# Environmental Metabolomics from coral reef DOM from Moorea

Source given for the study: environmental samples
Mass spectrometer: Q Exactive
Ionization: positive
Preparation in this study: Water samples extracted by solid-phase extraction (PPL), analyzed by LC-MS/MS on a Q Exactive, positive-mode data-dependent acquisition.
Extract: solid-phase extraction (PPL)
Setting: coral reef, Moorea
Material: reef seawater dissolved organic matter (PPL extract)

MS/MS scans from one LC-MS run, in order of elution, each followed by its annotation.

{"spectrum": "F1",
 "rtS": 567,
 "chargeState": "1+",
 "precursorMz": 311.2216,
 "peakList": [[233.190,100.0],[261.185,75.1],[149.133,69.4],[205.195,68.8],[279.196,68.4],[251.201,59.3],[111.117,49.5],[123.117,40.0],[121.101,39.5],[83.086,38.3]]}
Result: Ion formula C18H31O4+; adduct and structure open. (p = 1.00).
Peaks: 83.086 C6H11+ | 111.117 C8H15+ | 149.133 C11H17+ | 205.195 C15H25+ | 233.190 C16H25O+ (C2H6O3 lost) | 251.201 C16H27O2+ (C2H4O2 lost) | 261.185 C17H25O2+ (CH6O2 lost) | 279.196 C17H27O3+ (CH4O lost)

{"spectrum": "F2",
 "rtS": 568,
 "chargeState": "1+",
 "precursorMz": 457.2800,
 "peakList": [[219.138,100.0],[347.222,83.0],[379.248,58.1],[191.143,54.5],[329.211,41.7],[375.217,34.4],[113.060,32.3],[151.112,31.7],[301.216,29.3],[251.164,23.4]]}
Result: Ion formula C24H41O8+; adduct and structure open. (p = 0.98).
Peaks: 113.060 C6H9O2+ | 191.143 C13H19O+ | 219.138 C14H19O2+ | 251.164 C15H23O3+ | 329.211 C21H29O3+ | 347.222 C21H31O4+ | 375.217 C22H31O5+ (C2H10O3 lost) | 379.248 C22H35O5+ (C2H6O3 lost)

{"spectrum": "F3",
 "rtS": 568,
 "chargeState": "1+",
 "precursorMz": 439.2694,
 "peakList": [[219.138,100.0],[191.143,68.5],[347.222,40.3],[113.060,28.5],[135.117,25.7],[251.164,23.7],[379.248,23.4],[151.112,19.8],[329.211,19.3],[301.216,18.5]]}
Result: Ion formula C24H39O7+; adduct and structure open. (p = 0.99).
Peaks: 113.060 C6H9O2+ | 191.143 C13H19O+ | 219.138 C14H19O2+ | 251.164 C15H23O3+ | 301.216 C20H29O2+ | 329.211 C21H29O3+ | 347.222 C21H31O4+ (C3H8O3 lost) | 379.248 C22H35O5+ (C2H4O2 lost)
